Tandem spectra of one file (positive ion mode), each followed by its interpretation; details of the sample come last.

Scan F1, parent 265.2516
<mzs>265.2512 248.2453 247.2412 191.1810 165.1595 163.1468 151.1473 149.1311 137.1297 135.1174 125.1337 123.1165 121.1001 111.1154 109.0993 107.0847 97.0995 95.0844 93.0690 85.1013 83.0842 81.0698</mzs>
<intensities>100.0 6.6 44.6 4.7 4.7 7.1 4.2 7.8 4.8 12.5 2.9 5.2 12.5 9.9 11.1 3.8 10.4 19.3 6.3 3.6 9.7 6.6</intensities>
<ion>"C18H33O+ (precursor)" "" "C18H31+ loss of H2O" "" "" "C12H19+" "C11H19+" "C11H17+" "" "C10H15+" "" "C9H15+" "C9H13+" "C8H15+" "C8H13+" "C8H11+" "C7H13+" "C7H11+" "C7H9+" "C6H13+" "C6H11+" "C6H9+"</ion>
Call: Ion formula C18H33O+; adduct and structure open. Estimated probability 1.00. It comes off at 385 s.

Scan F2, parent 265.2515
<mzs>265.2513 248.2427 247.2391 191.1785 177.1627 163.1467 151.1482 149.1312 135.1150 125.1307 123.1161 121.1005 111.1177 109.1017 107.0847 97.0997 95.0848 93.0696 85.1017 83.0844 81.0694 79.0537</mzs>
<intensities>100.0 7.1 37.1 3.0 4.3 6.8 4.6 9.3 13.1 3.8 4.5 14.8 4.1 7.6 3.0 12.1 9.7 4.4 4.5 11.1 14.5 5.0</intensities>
<ion>"C18H33O+ (precursor)" "" "C18H31+ loss of H2O" "C14H23+ loss of C4H10O" "C13H21+ loss of C5H12O" "C12H19+" "C11H19+" "C11H17+" "C10H15+" "C9H17+" "C9H15+" "C9H13+" "" "C8H13+" "C8H11+" "C7H13+" "C7H11+" "C7H9+" "C6H13+" "C6H11+" "C6H9+" "C6H7+"</ion>
Call: Ion formula C18H33O+; adduct and structure open. Estimated probability 1.00. It comes off at 386 s.

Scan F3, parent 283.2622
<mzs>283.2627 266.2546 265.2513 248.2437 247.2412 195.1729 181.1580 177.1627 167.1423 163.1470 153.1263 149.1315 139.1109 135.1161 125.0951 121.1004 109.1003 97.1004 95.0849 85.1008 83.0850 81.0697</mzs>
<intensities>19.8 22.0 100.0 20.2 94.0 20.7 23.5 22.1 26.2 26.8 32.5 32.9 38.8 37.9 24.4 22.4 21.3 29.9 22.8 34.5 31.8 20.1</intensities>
<ion>"C18H35O2+ (precursor)" "" "C18H33O+ loss of H2O" "" "C18H31+ loss of 2 H2O" "C13H23O+ loss of C5H12O" "C12H21O+" "" "C11H19O+" "" "C10H17O+" "C11H17+" "C9H15O+" "C10H15+" "C8H13O+" "C9H13+" "C8H13+" "C7H13+" "C7H11+" "C6H13+" "C6H11+" "C6H9+"</ion>
Call: Ion formula C18H35O2+; adduct and structure open. Estimated probability 1.00. It comes off at 387 s.

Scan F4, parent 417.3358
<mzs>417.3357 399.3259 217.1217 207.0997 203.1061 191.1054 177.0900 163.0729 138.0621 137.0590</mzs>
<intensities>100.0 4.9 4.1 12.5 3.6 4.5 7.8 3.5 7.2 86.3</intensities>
<ion>"C27H45O3+ (precursor)" "C27H43O2+ loss of H2O" "C14H17O2+" "C12H15O3+" "C13H15O2+" "C12H15O2+" "C11H13O2+" "" "" "C8H9O2+"</ion>
Call: Ion formula C27H45O3+; adduct and structure open. Estimated probability 0.99. It comes off at 389 s.

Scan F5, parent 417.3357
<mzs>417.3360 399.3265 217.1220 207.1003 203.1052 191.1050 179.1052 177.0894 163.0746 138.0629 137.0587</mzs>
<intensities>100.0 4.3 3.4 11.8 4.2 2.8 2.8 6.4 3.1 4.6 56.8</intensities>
<ion>"C27H45O3+ (precursor)" "C27H43O2+ loss of H2O" "C14H17O2+" "C12H15O3+" "C13H15O2+" "C12H15O2+" "C11H15O2+" "C11H13O2+" "C10H11O2+" "" "C8H9O2+"</ion>
Call: Ion formula C27H45O3+; adduct and structure open. Estimated probability 0.99. It comes off at 389 s.

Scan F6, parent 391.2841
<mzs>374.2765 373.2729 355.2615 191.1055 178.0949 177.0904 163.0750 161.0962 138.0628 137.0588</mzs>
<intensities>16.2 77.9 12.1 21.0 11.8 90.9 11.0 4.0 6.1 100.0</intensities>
<ion>"" "C24H37O3+ loss of H2O" "C24H35O2+ loss of 2 H2O" "C12H15O2+" "" "C11H13O2+" "C10H11O2+" "C11H13O+" "" "C8H9O2+"</ion>
Call: Ion formula C24H39O4+; adduct and structure open. Estimated probability 0.99. It comes off at 392 s.

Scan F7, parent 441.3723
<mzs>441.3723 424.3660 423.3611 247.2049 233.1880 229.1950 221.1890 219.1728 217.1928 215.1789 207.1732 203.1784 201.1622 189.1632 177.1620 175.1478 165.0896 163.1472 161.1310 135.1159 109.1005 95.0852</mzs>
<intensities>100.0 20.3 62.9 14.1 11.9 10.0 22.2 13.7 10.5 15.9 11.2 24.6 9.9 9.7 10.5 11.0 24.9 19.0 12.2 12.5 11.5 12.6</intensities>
<ion>"C30H49O2+ (precursor)" "" "C30H47O+ loss of H2O" "C17H27O+" "C16H25O+" "C17H25+" "C15H25O+" "C15H23O+" "C16H25+" "C16H23+" "C14H23O+" "C15H23+" "C15H21+" "C14H21+" "C13H21+" "C13H19+" "C10H13O2+" "C12H19+" "C12H17+" "C10H15+" "C8H13+" "C7H11+"</ion>
Call: Ion formula C30H49O2+; adduct and structure open. Likely class: Prenol lipids. Estimated probability 1.00. It comes off at 394 s.

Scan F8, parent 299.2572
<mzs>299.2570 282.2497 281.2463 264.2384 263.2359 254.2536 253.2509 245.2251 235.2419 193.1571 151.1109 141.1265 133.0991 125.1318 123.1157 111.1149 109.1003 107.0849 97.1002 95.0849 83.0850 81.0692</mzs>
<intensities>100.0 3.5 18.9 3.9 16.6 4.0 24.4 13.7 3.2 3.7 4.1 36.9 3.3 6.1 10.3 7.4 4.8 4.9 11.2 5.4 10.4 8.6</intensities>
<ion>"C18H35O3+ (precursor)" "" "C18H33O2+ loss of H2O" "" "C18H31O+ loss of 2 H2O" "" "C17H33O+ loss of CH2O2" "C18H29+ loss of 3 H2O" "C17H31+ loss of CH2O2 + H2O" "" "C10H15O+" "C9H17O+" "C10H13+" "C9H17+" "C9H15+" "C8H15+" "C8H13+" "C8H11+" "C7H13+" "C7H11+" "C6H11+" "C6H9+"</ion>
Call: Ion formula C18H35O3+; adduct and structure open. Estimated probability 1.00. It comes off at 396 s.

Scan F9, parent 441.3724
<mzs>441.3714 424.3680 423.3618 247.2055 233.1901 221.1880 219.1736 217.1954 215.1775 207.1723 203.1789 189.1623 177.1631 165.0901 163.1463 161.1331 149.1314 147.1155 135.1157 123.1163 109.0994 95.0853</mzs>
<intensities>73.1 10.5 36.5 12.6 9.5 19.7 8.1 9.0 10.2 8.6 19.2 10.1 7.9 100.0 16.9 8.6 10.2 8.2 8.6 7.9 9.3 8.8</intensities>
<ion>"C30H49O2+ (precursor)" "" "C30H47O+ loss of H2O" "C17H27O+" "C16H25O+" "C15H25O+" "C15H23O+" "C16H25+" "C16H23+" "C14H23O+" "C15H23+" "C14H21+" "C13H21+" "C10H13O2+" "C12H19+" "" "C11H17+" "C11H15+" "C10H15+" "C9H15+" "C8H13+" "C7H11+"</ion>
Call: Ion formula C30H49O2+; adduct and structure open. Estimated probability 1.00. It comes off at 396 s.

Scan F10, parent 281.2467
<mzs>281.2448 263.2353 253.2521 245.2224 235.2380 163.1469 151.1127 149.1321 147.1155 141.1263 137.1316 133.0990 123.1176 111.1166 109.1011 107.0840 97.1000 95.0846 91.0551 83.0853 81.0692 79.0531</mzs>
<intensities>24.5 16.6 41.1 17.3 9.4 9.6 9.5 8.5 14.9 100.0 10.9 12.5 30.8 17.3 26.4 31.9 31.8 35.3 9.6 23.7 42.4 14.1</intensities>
<ion>"C18H33O2+ (precursor)" "C18H31O+ loss of H2O" "C17H33O+ loss of CO" "" "" "C12H19+" "" "C11H17+" "C11H15+" "C9H17O+" "C10H17+" "" "C9H15+" "C8H15+" "C8H13+" "C8H11+" "C7H13+" "C7H11+" "C7H7+" "C6H11+" "C6H9+" "C6H7+"</ion>
Call: Ion formula C18H33O2+; adduct and structure open. Estimated probability 1.00. It comes off at 396 s.

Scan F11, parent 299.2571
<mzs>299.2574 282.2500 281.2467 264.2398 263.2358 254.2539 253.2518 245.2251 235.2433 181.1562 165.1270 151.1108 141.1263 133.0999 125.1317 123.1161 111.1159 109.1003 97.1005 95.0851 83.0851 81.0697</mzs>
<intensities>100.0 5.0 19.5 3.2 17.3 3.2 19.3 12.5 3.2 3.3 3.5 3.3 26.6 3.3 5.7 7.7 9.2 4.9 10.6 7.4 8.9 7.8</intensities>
<ion>"C18H35O3+ (precursor)" "" "C18H33O2+ loss of H2O" "" "C18H31O+ loss of 2 H2O" "" "C17H33O+ loss of CH2O2" "C18H29+ loss of 3 H2O" "" "C12H21O+" "" "C10H15O+" "C9H17O+" "C10H13+" "C9H17+" "C9H15+" "C8H15+" "C8H13+" "C7H13+" "C7H11+" "C6H11+" "C6H9+"</ion>
Call: Ion formula C18H35O3+; adduct and structure open. Likely class: Fatty Acyls. Estimated probability 1.00. It comes off at 397 s.

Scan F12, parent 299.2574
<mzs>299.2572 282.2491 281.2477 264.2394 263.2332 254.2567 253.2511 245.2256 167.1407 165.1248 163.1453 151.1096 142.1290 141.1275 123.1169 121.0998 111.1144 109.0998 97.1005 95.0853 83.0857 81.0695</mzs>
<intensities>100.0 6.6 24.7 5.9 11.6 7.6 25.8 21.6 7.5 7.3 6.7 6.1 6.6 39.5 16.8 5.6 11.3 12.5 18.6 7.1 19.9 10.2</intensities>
<ion>"C18H35O3+ (precursor)" "" "C18H33O2+ loss of H2O" "" "C18H31O+ loss of 2 H2O" "" "C17H33O+ loss of CH2O2" "C18H29+ loss of 3 H2O" "C11H19O+" "" "" "C10H15O+" "" "C9H17O+" "C9H15+" "C9H13+" "" "C8H13+" "C7H13+" "C7H11+" "C6H11+" "C6H9+"</ion>
Call: Ion formula C18H35O3+; adduct and structure open. Estimated probability 1.00. It comes off at 398 s.

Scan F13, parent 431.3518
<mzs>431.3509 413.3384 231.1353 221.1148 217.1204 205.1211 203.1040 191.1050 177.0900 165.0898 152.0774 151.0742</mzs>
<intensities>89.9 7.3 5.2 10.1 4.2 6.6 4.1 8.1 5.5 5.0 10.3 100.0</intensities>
<ion>"C28H47O3+ (precursor)" "C28H45O2+ loss of H2O" "C15H19O2+" "C13H17O3+" "C14H17O2+" "C13H17O2+" "C13H15O2+" "C12H15O2+" "C11H13O2+" "C10H13O2+" "" "C9H11O2+"</ion>
Call: Ion formula C28H47O3+; adduct and structure open. Likely class: Prenol lipids. Estimated probability 1.00. It comes off at 402 s.

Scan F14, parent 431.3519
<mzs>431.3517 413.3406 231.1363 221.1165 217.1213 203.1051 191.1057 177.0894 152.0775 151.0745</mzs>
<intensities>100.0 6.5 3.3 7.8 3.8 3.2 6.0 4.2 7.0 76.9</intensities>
<ion>"C28H47O3+ (precursor)" "C28H45O2+ loss of H2O" "C15H19O2+" "C13H17O3+" "C14H17O2+" "C13H15O2+" "C12H15O2+" "C11H13O2+" "" "C9H11O2+"</ion>
Call: Ion formula C28H47O3+; adduct and structure open. Estimated probability 1.00. It comes off at 403 s.

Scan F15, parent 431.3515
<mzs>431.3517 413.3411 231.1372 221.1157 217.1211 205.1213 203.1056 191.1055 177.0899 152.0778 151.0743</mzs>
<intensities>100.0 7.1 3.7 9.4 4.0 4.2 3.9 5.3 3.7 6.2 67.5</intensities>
<ion>"C28H47O3+ (precursor)" "C28H45O2+ loss of H2O" "C15H19O2+" "C13H17O3+" "C14H17O2+" "C13H17O2+" "C13H15O2+" "C12H15O2+" "C11H13O2+" "" "C9H11O2+"</ion>
Call: Ion formula C28H47O3+; adduct and structure open. Estimated probability 1.00. It comes off at 404 s.

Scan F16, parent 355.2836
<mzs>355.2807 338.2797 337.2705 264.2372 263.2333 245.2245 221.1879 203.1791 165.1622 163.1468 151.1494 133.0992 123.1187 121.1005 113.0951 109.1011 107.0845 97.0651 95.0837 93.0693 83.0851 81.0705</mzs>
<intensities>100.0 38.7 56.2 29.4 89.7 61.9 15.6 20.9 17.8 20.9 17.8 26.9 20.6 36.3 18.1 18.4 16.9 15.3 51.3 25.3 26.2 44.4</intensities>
<ion>"C21H39O4+ (precursor)" "" "C21H37O3+ loss of H2O" "" "C18H31O+ loss of C3H8O3" "C18H29+" "" "" "C12H21+" "C12H19+" "" "C10H13+" "" "C9H13+" "C7H13O+" "C8H13+" "C8H11+" "C6H9O+" "C7H11+" "C7H9+" "C6H11+" "C6H9+"</ion>
Call: [M+H]+ of C21H38O4. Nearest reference: MG 18:2; the fit is partial. It comes off at 406 s.

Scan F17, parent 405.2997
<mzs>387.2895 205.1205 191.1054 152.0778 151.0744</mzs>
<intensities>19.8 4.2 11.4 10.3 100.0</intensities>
<ion>"C25H39O3+ loss of H2O" "C13H17O2+" "C12H15O2+" "" "C9H11O2+"</ion>
Call: Ion formula C25H41O4+; adduct and structure open. Likely class: Prenol lipids. Estimated probability 1.00. It comes off at 407 s.

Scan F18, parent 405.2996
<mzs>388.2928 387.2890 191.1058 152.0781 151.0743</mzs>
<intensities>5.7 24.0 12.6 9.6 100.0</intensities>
<ion>"" "C25H39O3+ loss of H2O" "C12H15O2+" "" "C9H11O2+"</ion>
Call: Ion formula C25H41O4+; adduct and structure open. Likely class: Prenol lipids. Estimated probability 1.00. It comes off at 408 s.

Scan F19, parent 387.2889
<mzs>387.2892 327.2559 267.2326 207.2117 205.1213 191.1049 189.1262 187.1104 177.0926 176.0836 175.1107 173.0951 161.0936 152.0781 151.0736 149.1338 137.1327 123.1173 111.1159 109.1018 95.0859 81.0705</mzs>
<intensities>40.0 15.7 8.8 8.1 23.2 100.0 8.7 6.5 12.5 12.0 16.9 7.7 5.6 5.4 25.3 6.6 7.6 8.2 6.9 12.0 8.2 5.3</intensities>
<ion>"C25H39O3+ (precursor)" "" "C17H31O2+" "" "C13H17O2+" "C12H15O2+" "C13H17O+" "C13H15O+" "" "" "C12H15O+" "C12H13O+" "" "" "C9H11O2+" "" "C10H17+" "C9H15+" "C8H15+" "C8H13+" "C7H11+" "C6H9+"</ion>
Call: Ion formula C25H39O3+; adduct and structure open. Estimated probability 0.94. It comes off at 408 s.

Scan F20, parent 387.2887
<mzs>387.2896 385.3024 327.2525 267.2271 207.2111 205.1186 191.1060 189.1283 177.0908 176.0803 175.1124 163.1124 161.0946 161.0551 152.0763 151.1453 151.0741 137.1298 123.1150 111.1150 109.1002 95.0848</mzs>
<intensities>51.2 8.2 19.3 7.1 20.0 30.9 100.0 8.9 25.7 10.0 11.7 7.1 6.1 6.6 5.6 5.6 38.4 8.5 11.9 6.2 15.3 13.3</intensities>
<ion>"C25H39O3+ (precursor)" "" "" "" "C15H27+" "" "C12H15O2+" "" "C11H13O2+" "" "" "" "C11H13O+" "" "" "" "C9H11O2+" "" "C9H15+" "C8H15+" "C8H13+" "C7H11+"</ion>
Call: Ion formula C25H39O3+; adduct and structure open. Estimated probability 0.94. It comes off at 409 s.

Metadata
Source: Homo sapiens
Acquired on: maXis
Study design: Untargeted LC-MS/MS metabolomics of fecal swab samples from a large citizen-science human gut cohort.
Material: feces
Extract: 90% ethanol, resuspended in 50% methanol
Clinical group: unhealthy (not otherwise specified)
Project: AmericanGut3K dataset
